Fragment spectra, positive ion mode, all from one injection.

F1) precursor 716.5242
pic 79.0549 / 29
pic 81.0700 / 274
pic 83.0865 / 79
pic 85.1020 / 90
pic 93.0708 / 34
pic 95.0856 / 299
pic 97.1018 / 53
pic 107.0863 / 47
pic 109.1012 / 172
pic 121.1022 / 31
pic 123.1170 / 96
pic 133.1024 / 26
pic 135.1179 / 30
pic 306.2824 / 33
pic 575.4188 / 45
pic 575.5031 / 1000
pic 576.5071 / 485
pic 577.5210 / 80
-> [M+H]+ of PE 34:2, C39H74NO8P (rule-based lipid annotation). Elutes at 240 s.
Peak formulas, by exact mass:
  m/z 577.5210 C37H69O4+
  m/z 575.5031 C37H67O4+
  m/z 123.1170 C9H15+
  m/z 109.1012 C8H13+
  m/z 107.0863 C8H11+
  m/z 97.1018 C7H13+
  m/z 95.0856 C7H11+
  m/z 85.1020 C6H13+
  m/z 83.0865 C6H11+
  m/z 81.0700 C6H9+

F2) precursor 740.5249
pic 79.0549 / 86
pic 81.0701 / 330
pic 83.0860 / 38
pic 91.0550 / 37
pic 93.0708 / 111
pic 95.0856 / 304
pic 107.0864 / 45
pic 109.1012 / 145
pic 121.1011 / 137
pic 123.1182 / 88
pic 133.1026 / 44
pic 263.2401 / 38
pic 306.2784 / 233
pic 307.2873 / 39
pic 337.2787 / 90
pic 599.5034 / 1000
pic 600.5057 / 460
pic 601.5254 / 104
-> phosphatidylethanolamine; PE 36:4; C41H74NO8P; [M+H]+. Elutes at 243 s.
Peak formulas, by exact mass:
  m/z 599.5034 C39H67O4+
  m/z 306.2784 C20H36NO+
  m/z 121.1011 C9H13+
  m/z 109.1012 C8H13+
  m/z 107.0864 C8H11+
  m/z 95.0856 C7H11+
  m/z 93.0708 C7H9+
  m/z 81.0701 C6H9+
  m/z 79.0549 C6H7+

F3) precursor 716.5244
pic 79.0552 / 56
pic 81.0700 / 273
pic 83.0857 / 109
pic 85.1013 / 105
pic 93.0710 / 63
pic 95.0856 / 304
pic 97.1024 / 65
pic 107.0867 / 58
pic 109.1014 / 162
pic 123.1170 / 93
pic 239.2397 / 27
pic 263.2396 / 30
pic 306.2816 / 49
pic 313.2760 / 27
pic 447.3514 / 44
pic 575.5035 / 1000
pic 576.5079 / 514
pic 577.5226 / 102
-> phosphatidylethanolamine; PE 34:2; C39H74NO8P; [M+H]+. Elutes at 245 s.
Peak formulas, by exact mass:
  m/z 575.5035 C37H67O4+
  m/z 123.1170 C9H15+
  m/z 109.1014 C8H13+
  m/z 95.0856 C7H11+
  m/z 85.1013 C6H13+
  m/z 83.0857 C6H11+
  m/z 81.0700 C6H9+
  m/z 79.0552 C6H7+

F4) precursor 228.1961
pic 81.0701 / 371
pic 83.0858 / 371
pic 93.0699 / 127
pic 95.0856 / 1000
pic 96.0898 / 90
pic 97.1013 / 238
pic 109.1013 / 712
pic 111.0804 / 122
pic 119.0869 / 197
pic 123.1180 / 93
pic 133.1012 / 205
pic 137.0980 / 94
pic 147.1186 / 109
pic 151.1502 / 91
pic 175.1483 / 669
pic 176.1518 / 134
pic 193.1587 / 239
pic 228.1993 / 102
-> Ion formula C13H26NO2+; adduct and structure open. (p = 1.00). Elutes at 246 s.
Peak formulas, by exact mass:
  m/z 193.1587 C13H21O+ loss of H2O + NH3
  m/z 175.1483 C13H19+ loss of 2 H2O + NH3
  m/z 133.1012 C10H13+ loss of C3H13NO2
  m/z 111.0804 C7H11O+
  m/z 109.1013 C8H13+
  m/z 97.1013 C7H13+
  m/z 95.0856 C7H11+
  m/z 93.0699 C7H9+
  m/z 83.0858 C6H11+
  m/z 81.0701 C6H9+

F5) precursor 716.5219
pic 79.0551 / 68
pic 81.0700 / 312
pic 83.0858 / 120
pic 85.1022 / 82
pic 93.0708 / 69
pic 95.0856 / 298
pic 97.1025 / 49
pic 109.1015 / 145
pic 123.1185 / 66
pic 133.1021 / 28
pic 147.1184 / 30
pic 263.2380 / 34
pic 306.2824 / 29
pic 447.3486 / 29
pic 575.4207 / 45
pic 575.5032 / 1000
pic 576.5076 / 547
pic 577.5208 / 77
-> Level 3: PE 34:2 | C39H74NO8P | [M+H]+. Elutes at 251 s.
Peak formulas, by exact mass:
  m/z 577.5208 C37H69O4+
  m/z 575.5032 C37H67O4+
  m/z 109.1015 C8H13+
  m/z 95.0856 C7H11+
  m/z 93.0708 C7H9+
  m/z 85.1022 C6H13+
  m/z 83.0858 C6H11+
  m/z 81.0700 C6H9+
  m/z 79.0551 C6H7+

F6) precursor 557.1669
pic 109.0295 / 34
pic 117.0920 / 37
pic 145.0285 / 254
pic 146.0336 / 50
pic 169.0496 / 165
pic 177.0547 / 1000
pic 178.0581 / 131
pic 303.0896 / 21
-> Ion formula C28H29O12+; adduct and structure open. (p = 0.91). Elutes at 255 s.
Peak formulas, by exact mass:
  m/z 177.0547 C10H9O3+
  m/z 169.0496 C8H9O4+
  m/z 145.0285 C9H5O2+

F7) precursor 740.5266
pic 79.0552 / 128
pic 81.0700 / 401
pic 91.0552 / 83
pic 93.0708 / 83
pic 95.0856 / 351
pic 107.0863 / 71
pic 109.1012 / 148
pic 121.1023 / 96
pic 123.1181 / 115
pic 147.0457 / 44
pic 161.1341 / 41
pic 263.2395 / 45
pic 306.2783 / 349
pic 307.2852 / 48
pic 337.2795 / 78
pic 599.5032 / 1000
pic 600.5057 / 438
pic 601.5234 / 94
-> Lipid: PE 36:4 (C41H74NO8P, [M+H]+). Elutes at 255 s.
Peak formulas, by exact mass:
  m/z 599.5032 C39H67O4+
  m/z 306.2783 C20H36NO+
  m/z 109.1012 C8H13+
  m/z 107.0863 C8H11+
  m/z 95.0856 C7H11+
  m/z 93.0708 C7H9+
  m/z 91.0552 C7H7+
  m/z 81.0700 C6H9+
  m/z 79.0552 C6H7+

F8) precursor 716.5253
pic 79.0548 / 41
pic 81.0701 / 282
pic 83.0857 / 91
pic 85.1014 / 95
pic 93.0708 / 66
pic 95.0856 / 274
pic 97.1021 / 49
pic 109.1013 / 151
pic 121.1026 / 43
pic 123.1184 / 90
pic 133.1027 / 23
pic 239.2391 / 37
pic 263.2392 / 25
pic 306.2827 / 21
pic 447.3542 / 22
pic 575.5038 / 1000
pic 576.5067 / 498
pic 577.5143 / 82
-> Level 3: PE 34:2 | C39H74NO8P | [M+H]+. Elutes at 257 s.
Peak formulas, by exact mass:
  m/z 575.5038 C37H67O4+
  m/z 109.1013 C8H13+
  m/z 97.1021 C7H13+
  m/z 95.0856 C7H11+
  m/z 93.0708 C7H9+
  m/z 85.1014 C6H13+
  m/z 83.0857 C6H11+
  m/z 81.0701 C6H9+
  m/z 79.0548 C6H7+

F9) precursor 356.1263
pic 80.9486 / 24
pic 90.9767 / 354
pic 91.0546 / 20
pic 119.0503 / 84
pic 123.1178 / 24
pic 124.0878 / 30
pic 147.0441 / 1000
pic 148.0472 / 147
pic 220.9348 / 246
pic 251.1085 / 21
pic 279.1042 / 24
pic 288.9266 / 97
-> Not annotated. Elutes at 258 s.

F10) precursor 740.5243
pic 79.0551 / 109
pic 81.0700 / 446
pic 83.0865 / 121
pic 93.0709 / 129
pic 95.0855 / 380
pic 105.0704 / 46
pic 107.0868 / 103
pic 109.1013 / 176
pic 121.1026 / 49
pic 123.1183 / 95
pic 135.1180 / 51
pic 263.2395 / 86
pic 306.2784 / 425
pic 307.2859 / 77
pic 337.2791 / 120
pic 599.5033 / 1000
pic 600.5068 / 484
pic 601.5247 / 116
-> [M+H]+ of PE 36:4, C41H74NO8P (rule-based lipid annotation). Elutes at 261 s.
Peak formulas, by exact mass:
  m/z 599.5033 C39H67O4+
  m/z 306.2784 C20H36NO+
  m/z 109.1013 C8H13+
  m/z 105.0704 C8H9+
  m/z 95.0855 C7H11+
  m/z 93.0709 C7H9+
  m/z 83.0865 C6H11+
  m/z 81.0700 C6H9+
  m/z 79.0551 C6H7+

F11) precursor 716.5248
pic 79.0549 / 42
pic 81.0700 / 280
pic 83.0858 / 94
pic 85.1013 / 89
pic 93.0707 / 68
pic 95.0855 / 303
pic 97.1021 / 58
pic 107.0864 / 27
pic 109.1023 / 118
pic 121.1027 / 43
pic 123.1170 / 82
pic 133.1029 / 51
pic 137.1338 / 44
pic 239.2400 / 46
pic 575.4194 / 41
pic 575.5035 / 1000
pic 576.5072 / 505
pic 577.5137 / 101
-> Fragments are those of a phosphatidylethanolamine. Mass fits PE 34:2, C39H74NO8P, as [M+H]+. Elutes at 262 s.
Peak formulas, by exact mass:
  m/z 575.5035 C37H67O4+
  m/z 123.1170 C9H15+
  m/z 97.1021 C7H13+
  m/z 95.0855 C7H11+
  m/z 93.0707 C7H9+
  m/z 85.1013 C6H13+
  m/z 83.0858 C6H11+
  m/z 81.0700 C6H9+
  m/z 79.0549 C6H7+

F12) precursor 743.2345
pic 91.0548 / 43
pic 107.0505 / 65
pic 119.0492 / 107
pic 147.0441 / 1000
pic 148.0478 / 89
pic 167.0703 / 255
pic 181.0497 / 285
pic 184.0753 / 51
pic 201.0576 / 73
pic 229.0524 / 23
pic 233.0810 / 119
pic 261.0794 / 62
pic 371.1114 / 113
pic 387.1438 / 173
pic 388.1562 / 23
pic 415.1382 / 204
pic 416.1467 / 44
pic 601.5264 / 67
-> No annotation. Elutes at 264 s.

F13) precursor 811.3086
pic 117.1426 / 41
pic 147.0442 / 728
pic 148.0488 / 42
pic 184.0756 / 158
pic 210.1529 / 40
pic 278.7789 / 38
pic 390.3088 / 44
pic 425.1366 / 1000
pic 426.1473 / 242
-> Not annotated. Elutes at 267 s.

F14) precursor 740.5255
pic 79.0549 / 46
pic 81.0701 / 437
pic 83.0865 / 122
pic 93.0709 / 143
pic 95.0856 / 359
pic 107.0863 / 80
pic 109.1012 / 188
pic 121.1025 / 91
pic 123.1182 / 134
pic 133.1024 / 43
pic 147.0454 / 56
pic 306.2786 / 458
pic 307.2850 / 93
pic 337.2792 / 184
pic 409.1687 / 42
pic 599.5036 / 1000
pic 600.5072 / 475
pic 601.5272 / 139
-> Level 3: PE 36:4 | C41H74NO8P | [M+H]+. Only the total of carbons and double bonds is known. Elutes at 267 s.
Peak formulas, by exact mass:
  m/z 599.5036 C39H67O4+
  m/z 306.2786 C20H36NO+
  m/z 109.1012 C8H13+
  m/z 107.0863 C8H11+
  m/z 95.0856 C7H11+
  m/z 93.0709 C7H9+
  m/z 83.0865 C6H11+
  m/z 81.0701 C6H9+
  m/z 79.0549 C6H7+

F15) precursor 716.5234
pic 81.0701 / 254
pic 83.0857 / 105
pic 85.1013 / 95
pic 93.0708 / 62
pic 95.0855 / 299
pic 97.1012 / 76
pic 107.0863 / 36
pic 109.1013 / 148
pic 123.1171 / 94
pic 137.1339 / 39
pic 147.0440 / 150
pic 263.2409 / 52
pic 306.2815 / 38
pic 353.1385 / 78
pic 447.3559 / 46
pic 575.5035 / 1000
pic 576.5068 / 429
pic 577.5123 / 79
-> [M+H]+ of PE 34:2, C39H74NO8P (rule-based lipid annotation). Elutes at 269 s.
Peak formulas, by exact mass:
  m/z 575.5035 C37H67O4+
  m/z 147.0440 C9H7O2+
  m/z 123.1171 C9H15+
  m/z 109.1013 C8H13+
  m/z 97.1012 C7H13+
  m/z 95.0855 C7H11+
  m/z 93.0708 C7H9+
  m/z 85.1013 C6H13+
  m/z 83.0857 C6H11+
  m/z 81.0701 C6H9+

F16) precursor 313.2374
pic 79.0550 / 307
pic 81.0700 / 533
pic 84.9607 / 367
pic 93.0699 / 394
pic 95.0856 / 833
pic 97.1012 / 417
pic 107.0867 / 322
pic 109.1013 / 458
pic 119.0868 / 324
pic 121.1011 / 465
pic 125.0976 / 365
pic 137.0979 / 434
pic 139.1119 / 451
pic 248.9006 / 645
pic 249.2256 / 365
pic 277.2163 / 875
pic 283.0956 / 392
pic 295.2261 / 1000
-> Ion formula C18H33O4+; adduct and structure open. (p = 1.00). Elutes at 270 s.
Peak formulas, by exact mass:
  m/z 295.2261 C18H31O3+ loss of H2O
  m/z 277.2163 C18H29O2+ loss of 2 H2O
  m/z 139.1119 C9H15O+
  m/z 121.1011 C9H13+
  m/z 109.1013 C8H13+
  m/z 97.1012 C7H13+
  m/z 95.0856 C7H11+
  m/z 93.0699 C7H9+
  m/z 81.0700 C6H9+
  m/z 79.0550 C6H7+

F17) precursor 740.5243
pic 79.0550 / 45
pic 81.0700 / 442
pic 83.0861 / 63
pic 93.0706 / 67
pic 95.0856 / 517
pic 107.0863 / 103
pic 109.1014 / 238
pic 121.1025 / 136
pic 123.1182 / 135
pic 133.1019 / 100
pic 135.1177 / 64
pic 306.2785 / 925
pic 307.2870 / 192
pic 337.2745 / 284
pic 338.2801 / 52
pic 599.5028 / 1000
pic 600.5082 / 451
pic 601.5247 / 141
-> Fragments are those of a phosphatidylethanolamine. Mass fits PE 36:4, C41H74NO8P, as [M+H]+. Elutes at 273 s.
Peak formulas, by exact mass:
  m/z 599.5028 C39H67O4+
  m/z 337.2745 C21H37O3+
  m/z 306.2785 C20H36NO+
  m/z 135.1177 C10H15+
  m/z 133.1019 C10H13+
  m/z 109.1014 C8H13+
  m/z 107.0863 C8H11+
  m/z 95.0856 C7H11+
  m/z 93.0706 C7H9+
  m/z 83.0861 C6H11+
  m/z 81.0700 C6H9+
  m/z 79.0550 C6H7+

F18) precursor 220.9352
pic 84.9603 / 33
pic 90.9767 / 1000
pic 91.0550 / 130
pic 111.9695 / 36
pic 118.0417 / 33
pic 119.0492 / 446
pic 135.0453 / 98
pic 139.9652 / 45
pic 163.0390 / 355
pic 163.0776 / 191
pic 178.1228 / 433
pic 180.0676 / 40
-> Unknown. Elutes at 273 s.

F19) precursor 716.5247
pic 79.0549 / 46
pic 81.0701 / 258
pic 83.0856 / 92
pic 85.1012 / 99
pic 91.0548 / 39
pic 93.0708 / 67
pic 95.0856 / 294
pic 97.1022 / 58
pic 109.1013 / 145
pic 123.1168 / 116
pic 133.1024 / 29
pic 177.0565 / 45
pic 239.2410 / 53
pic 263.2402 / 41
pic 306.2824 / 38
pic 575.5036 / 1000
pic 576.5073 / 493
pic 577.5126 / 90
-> Lipid: PE 34:2 (C39H74NO8P, [M+H]+). Elutes at 274 s.
Peak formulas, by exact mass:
  m/z 575.5036 C37H67O4+
  m/z 123.1168 C9H15+
  m/z 109.1013 C8H13+
  m/z 97.1022 C7H13+
  m/z 95.0856 C7H11+
  m/z 93.0708 C7H9+
  m/z 85.1012 C6H13+
  m/z 83.0856 C6H11+
  m/z 81.0701 C6H9+
  m/z 79.0549 C6H7+

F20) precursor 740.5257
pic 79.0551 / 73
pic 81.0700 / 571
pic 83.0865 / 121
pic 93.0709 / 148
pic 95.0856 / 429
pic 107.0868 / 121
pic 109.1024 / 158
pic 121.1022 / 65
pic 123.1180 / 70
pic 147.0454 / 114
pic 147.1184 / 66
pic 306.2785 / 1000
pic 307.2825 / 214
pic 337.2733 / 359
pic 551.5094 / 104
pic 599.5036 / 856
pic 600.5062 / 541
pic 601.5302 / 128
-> phosphatidylethanolamine; PE 36:4; C41H74NO8P; [M+H]+. Elutes at 278 s.
Peak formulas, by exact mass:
  m/z 599.5036 C39H67O4+
  m/z 337.2733 C21H37O3+
  m/z 306.2785 C20H36NO+
  m/z 121.1022 C9H13+
  m/z 95.0856 C7H11+
  m/z 93.0709 C7H9+
  m/z 83.0865 C6H11+
  m/z 81.0700 C6H9+
  m/z 79.0551 C6H7+

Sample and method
Species: Zea mays
MS platform: Q-Exactive
Preparation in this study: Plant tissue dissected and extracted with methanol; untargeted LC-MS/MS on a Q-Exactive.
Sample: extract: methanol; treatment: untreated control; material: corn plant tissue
Title: Corn-Bacillus Interaction V
